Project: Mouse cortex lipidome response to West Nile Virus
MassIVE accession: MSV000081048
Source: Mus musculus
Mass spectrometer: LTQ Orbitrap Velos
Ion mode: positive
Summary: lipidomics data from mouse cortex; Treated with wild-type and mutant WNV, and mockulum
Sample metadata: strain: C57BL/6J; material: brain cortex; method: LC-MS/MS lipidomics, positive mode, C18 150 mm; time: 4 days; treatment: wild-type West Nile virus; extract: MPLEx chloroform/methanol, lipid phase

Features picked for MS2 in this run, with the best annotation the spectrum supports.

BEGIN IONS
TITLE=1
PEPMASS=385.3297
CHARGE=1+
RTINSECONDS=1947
91.054 1
93.070 1 C7H9+
95.085 25 C7H11+
97.065 3 C6H9O+
97.101 12 C7H13+
101.060 28 C5H9O2+
103.075 1 C5H11O2+
105.069 1 C8H9+
107.085 2 C8H11+
109.065 4 C7H9O+
109.101 17 C8H13+
111.117 6 C8H15+
121.101 1 C9H13+
123.117 9 C9H15+
125.132 1
133.101 1
135.117 1 C10H15+
137.132 4 C10H17+
149.133 1
151.148 1 C11H19+
159.116 1 C12H15+
249.257 2 C18H33+ (C5H12O4 lost)
267.268 5 C18H35O+ (C5H10O3 lost)
285.278 3 C18H37O2+ (C5H8O2 lost)
324.325 1
337.308 3 C22H41O2+ (CH4O2 lost)
367.334 3
385.331 100 C23H45O4+ (precursor)
END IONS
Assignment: Ion formula C23H45O4+; adduct and structure open. (p = 0.99).
Possible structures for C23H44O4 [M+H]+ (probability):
  [3-(hydroxymethyl)oxetan-3-yl]methyl octadecanoate, CCCCCCCCCCCCCCCCCC(=O)OCC1(CO)COC1, p=0.23
  none of these, p=0.77

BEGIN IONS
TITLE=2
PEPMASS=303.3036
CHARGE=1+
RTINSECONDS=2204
93.070 3 C7H9+
95.085 6 C7H11+
97.101 2 C7H13+
107.085 4 C8H11+ (C14H28 lost)
109.101 6 C8H13+ (C14H26 lost)
111.117 1 C8H15+ (C14H24 lost)
121.101 12 C9H13+ (C13H26 lost)
123.117 4 C9H15+ (C13H24 lost)
135.117 18 C10H15+ (C12H24 lost)
137.132 2 C10H17+ (C12H22 lost)
149.132 13 C11H17+ (C11H22 lost)
151.148 1 C11H19+ (C11H20 lost)
163.148 8 C12H19+ (C10H20 lost)
165.163 1 C12H21+ (C10H18 lost)
177.163 6 C13H21+ (C9H18 lost)
179.179 1 C13H23+ (C9H16 lost)
191.179 4 C14H23+ (C8H16 lost)
193.195 1
205.195 3 C15H25+ (C7H14 lost)
207.210 1 C15H27+ (C7H12 lost)
219.210 3 C16H27+ (C6H12 lost)
221.226 2 C16H29+ (C6H10 lost)
233.226 3 C17H29+ (C5H10 lost)
235.241 1
247.242 3 C18H31+ (C4H8 lost)
261.257 2 C19H33+ (C3H6 lost)
303.304 100 C22H39+ (precursor)
END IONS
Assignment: Ion formula C22H39+; adduct and structure open. (p = 1.00).
Possible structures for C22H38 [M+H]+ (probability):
  CCC=CCC=CCC=CCC=CCCCCCCCCC (in silico), p=0.11
  none of these, p=0.89

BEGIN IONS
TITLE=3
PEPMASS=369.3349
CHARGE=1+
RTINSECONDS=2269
95.085 18 C7H11+
97.065 1
97.101 8 C7H13+
103.075 2 C5H11O2+
109.101 13 C8H13+
111.117 5 C8H15+
117.090 1 C6H13O2+
121.101 1 C9H13+
123.117 7 C9H15+
125.096 1
125.132 1 C9H17+
128.953 1
135.117 1 C10H15+
137.132 3 C10H17+
139.112 1 C9H15O+
149.132 1 C11H17+
151.148 1 C11H19+
153.127 1
163.148 1 C12H19+
173.153 1
179.179 1
215.200 1
229.216 1
295.299 2 C20H39O+ (C3H6O2 lost)
313.310 11 C20H41O2+ (C3H4O lost)
324.324 1
327.078 10
369.336 100 C23H45O3+ (precursor)
END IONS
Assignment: Ion formula C23H45O3+; adduct and structure open. (p = 0.96)

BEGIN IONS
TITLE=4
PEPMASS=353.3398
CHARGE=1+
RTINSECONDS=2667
95.085 43 C7H11+
97.101 25 C7H13+
101.059 3
103.075 10 C5H11O2+
107.085 3
109.101 32 C8H13+
111.117 12 C8H15+
117.091 5 C6H13O2+
121.101 7 C9H13+
123.116 19 C9H15+
125.096 3
125.132 4 C9H17+
131.106 3
135.117 7 C10H15+
137.132 8 C10H17+
139.111 7 C9H15O+
149.132 6 C11H17+
151.148 4 C11H19+
153.127 4
159.138 3
163.148 5 C12H19+ (C11H26O2 lost)
167.143 3
173.153 3
177.164 3
191.179 3
201.184 3
281.283 6 C19H37O+ (C4H8O lost)
299.294 100 C19H39O2+ (C4H6 lost)
END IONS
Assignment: Ion formula probably C23H45O2+. (p = 0.88)

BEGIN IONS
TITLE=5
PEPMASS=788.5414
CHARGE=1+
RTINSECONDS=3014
91.054 5 C7H7+
95.085 5 C7H11+
96.923 2
105.070 2
109.100 5 C8H13+
121.102 4
124.999 4
172.953 2
184.073 100 C5H15NO4P+
218.193 2
247.245 2
260.105 2
339.293 4
355.268 2
518.840 2
603.531 12 C39H71O4+ (C3H8NO6P lost)
647.502 12
END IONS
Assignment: Ion C42H79NO10P+, likely [M+H]+ of C42H78NO10P; structure open. (p = 0.97)

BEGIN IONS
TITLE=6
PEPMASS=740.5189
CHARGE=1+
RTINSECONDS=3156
91.054 30 C7H7+
93.070 17 C7H9+
95.085 44 C7H11+
97.101 9 C7H13+
105.070 23 C8H9+
107.085 11 C8H11+
109.101 26 C8H13+
117.070 11 C9H9+
119.085 33 C9H11+
121.101 12 C9H13+
123.117 13 C9H15+
131.085 11 C10H11+
133.101 23 C10H13+
135.117 6 C10H15+
137.132 6 C10H17+
145.101 7 C11H13+
147.117 11 C11H15+
157.101 7 C12H13+
161.132 6 C12H17+
171.116 6 C13H15+
203.179 21 C15H23+
239.237 10 C16H31O+
282.279 9 C18H36NO+
313.273 100 C19H37O3+
314.277 12
330.278 14 C22H36NO+
367.284 9 C22H39O4+
599.503 22 C39H67O4+ (C2H8NO4P lost)
END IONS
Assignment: Lipid PE 36:4 (C41H74NO8P, [M+H]+); chains and positions are not fixed. (p = 0.97)

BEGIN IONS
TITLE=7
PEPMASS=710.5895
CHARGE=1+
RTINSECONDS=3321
252.268 13 C17H34N+
264.268 100 C18H34N+
265.272 2
266.284 1
282.279 12 C18H36NO+
284.295 3
518.529 1
530.530 2
532.545 3
548.540 3
END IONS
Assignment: Ion formula C42H80NO7+; adduct and structure open. Class: Sphingolipids. (p = 1.00)

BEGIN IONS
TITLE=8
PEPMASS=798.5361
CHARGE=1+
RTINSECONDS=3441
91.054 3
93.070 5 C7H9+
95.085 8 C7H11+
97.065 6 C6H9O+
97.101 4
107.085 5 C8H11+
109.101 5 C8H13+
119.085 3
120.966 52
121.101 7 C9H13+
131.085 3
135.116 5 C10H15+
145.997 13 C2H6NNaO3P+
164.008 72 C2H8NNaO4P+
176.992 7 C3H7NaO5P+
184.073 36
185.077 6
307.299 29 C21H39O+
414.274 8 C20H42NNaO4P+
427.258 4 C21H41NaO5P+
445.268 8 C21H43NaO6P+
487.221 42 C25H37NaO6P+
505.232 3
635.539 10
657.520 100 C43H70NaO3+ (C2H8NO4P lost)
675.530 14
755.496 87 C43H73NaO7P+ (C2H5N lost)
798.539 6 C45H78NNaO7P+ (precursor)
END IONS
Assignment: Ion formula C45H78NNaO7P+; adduct and structure open. (p = 0.92)

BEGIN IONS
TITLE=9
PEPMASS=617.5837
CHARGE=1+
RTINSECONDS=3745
93.070 21 C7H9+
95.085 64 C7H11+
97.065 27 C6H9O+
97.101 34 C7H13+
107.085 22 C8H11+
109.101 49 C8H13+
111.080 6 C7H11O+
111.117 11 C8H15+
121.101 42 C9H13+
123.117 24 C9H15+
135.117 32 C10H15+
137.132 8 C10H17+
139.110 5
149.132 14 C11H17+
163.148 8 C12H19+
177.164 5 C13H21+
264.266 6
265.270 6
279.266 7
305.284 6 C21H37O+
307.299 100 C21H39O+
309.325 7
310.310 22
327.337 10
333.324 5
334.310 19
351.338 9
599.573 8 C41H75O2+ (H2O lost)
END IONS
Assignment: C41H77O3+ fits the precursor and fragments; [M+H]+ of C41H76O3. Structure not assigned.

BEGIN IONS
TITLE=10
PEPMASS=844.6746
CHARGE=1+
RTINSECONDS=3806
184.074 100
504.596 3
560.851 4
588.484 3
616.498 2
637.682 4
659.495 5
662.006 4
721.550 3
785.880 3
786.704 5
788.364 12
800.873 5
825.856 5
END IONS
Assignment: [M+H]+ of PC 40:1, C48H94NO8P (rule-based lipid annotation). Sum composition; the individual chains are not resolved.

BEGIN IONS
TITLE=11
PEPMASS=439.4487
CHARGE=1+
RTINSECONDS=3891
93.070 24 C7H9+
95.085 55 C7H11+
97.065 28 C6H9O+
97.101 69 C7H13+
101.060 23 C5H9O2+
103.075 100 C5H11O2+
107.085 30 C8H11+
109.101 41 C8H13+
111.080 27 C7H11O+
111.117 24 C8H15+
117.091 42 C6H13O2+
121.101 51 C9H13+
123.117 21 C9H15+
125.096 37 C8H13O+
135.117 60 C10H15+
139.111 49 C9H15O+
149.132 49 C11H17+
153.127 34 C10H17O+
163.148 36 C12H19+
167.143 25 C11H19O+
177.163 26 C13H21+
187.169 22 C11H23O2+
201.184 22 C12H25O2+
215.200 22 C13H27O2+
229.216 21 C14H29O2+
327.078 21
383.140 27
439.450 58 C29H59O2+ (precursor)
END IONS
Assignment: Ion C29H59O2+, likely [M+H]+ of C29H58O2; structure open. (p = 0.95).
Possible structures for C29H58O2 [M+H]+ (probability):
  Methyl octacosanoate, CCCCCCCCCCCCCCCCCCCCCCCCCCCC(=O)OC, p=0.24
  ethyl heptacosanoate, CCCCCCCCCCCCCCCCCCCCCCCCCCC(=O)OCC, p=0.04
  pentyl tetracosanoate, CCCCCCCCCCCCCCCCCCCCCCCC(=O)OCCCCC, p=0.04
  none of these, p=0.68

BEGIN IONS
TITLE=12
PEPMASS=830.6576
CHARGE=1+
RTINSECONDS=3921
95.085 3
97.101 4
109.101 3
111.116 2
123.116 2
124.999 2
135.116 2
149.133 2
184.073 100 C5H15NO4P+
241.960 1
243.871 1
245.010 1
265.251 4
425.395 1
522.357 1
527.281 1
535.180 1
647.496 2
689.642 43 C45H85O4+ (C2H8NO4P lost)
810.565 1
END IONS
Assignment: Ion formula C47H93NO8P+; adduct and structure open. (p = 0.97)

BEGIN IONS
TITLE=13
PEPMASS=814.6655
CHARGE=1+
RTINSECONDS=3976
95.085 5 C7H11+
97.101 5 C7H13+
109.101 3
120.966 20
135.116 2
164.008 29
184.073 100 C5H15NO4P+
185.076 5
207.997 17
292.299 6 C20H38N+
294.314 7 C20H40N+
312.324 2
339.289 4 C21H39O3+
349.344 4
367.320 6 C23H43O3+
392.292 14 C20H43NO4P+
395.351 21 C25H47O3+
420.323 4
423.382 74 C27H51O3+
425.398 6 C27H53O3+
443.250 4
487.226 2
607.554 4
629.543 2
651.534 16
673.514 66 C38H74O7P+ (C9H19N lost)
716.460 3
771.491 6
END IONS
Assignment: The ion is best explained as C47H93NO7P+.

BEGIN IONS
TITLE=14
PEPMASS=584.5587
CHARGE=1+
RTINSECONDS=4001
95.086 7 C7H11+
97.101 6 C7H13+
127.111 3
133.086 4
137.031 3
145.122 18 C8H17O2+
159.138 5 C9H19O2+
182.012 3
199.169 83 C12H23O2+
213.184 10 C13H25O2+
213.789 3
227.201 6 C14H27O2+
255.231 9 C16H31O2+
279.058 3
283.263 100 C18H35O2+
284.769 3
311.294 91 C20H39O2+
339.325 11 C22H43O2+
369.371 12 C24H49O2+
396.325 4
409.401 6
423.419 44 C28H55O2+ (C8H19NO2 lost)
424.508 2
520.520 3
END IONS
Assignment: Ion C36H74NO4+, likely [M+NH4]+ of C36H70O4; structure open. (p = 0.93)

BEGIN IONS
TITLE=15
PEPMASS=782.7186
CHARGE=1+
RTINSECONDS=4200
95.085 3 C7H11+
97.101 1 C7H13+
104.108 1
109.101 2 C8H13+
121.101 1
123.116 2 C9H15+
125.000 2
137.132 1 C10H17+
146.981 41
184.073 100 C9H12O4+•
239.237 1
252.267 2
264.268 17
509.454 5 C32H61O4+
523.470 5 C33H63O4+
537.486 6 C34H65O4+
577.518 14
599.500 21
602.584 1
604.607 1
699.636 1
723.491 4
END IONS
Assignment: Lipid TG 45:0 (C48H92O6, [M+NH4]+), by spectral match. Sum composition; the individual chains are not resolved.

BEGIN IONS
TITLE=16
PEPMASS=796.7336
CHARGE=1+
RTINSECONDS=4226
95.085 37 C7H11+
97.101 10 C7H13+
109.101 31 C8H13+
111.117 8 C8H15+
123.117 11 C9H15+
126.118 5
137.132 6 C10H17+
148.883 5
170.092 6
184.073 22 C9H12O4+•
206.995 5
239.237 8 C16H31O+
252.268 6 C17H34N+
264.268 58 C18H34N+
265.271 10
309.266 5
374.844 4
417.799 6
452.856 5
509.449 8
519.349 5
523.471 100 C33H63O4+
537.487 47 C34H65O4+
551.502 43 C35H67O4+
655.579 7
713.653 14
753.476 6
779.695 14
END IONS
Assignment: Ion formula C49H98NO6+; adduct and structure open. Class: Glycerolipids. (p = 0.91)

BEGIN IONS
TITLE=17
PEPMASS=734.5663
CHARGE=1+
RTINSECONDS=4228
184.015 100 C7H7NO3P+
185.093 12 C6H18O4P+
278.275 3
339.249 2
379.321 6 C24H43O3+
451.458 5
469.399 2
497.358 6 C25H54O7P+
507.658 2
539.748 4
545.369 2
575.387 3
585.465 3
616.204 3
617.368 2
619.542 2
641.570 4
647.588 3
661.362 2
663.566 5 C38H80O6P+ (C2HNO2 lost)
675.497 3
678.443 4
688.821 4
690.589 3
697.966 2
716.669 10
717.734 5
726.618 3
END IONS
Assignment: Ion formula C40H81NO8P+; adduct and structure open. (p = 0.97)

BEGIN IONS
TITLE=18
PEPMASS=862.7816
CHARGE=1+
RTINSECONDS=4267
91.054 6 C7H7+
93.070 18 C7H9+
95.085 100 C7H11+
97.101 50 C7H13+
107.085 14 C8H11+
109.101 65 C8H13+
111.080 11 C7H11O+
111.117 17 C8H15+
120.966 6
121.101 52 C9H13+
123.117 37 C9H15+
135.116 47 C10H15+
137.132 12 C10H17+
149.132 19 C11H17+
151.148 11 C11H19+
163.148 7 C12H19+
184.073 6
207.998 12
239.236 6 C16H31O+
247.241 10 C18H31+
265.251 14 C18H33O+
313.273 8 C19H37O3+
339.290 10 C21H39O3+
563.502 42 C36H67O4+
577.519 15 C37H69O4+
589.517 19 C38H69O4+
591.533 10 C38H71O4+
603.529 7
END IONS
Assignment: triacylglycerol; TG 51:2; C54H100O6; [M+NH4]+.
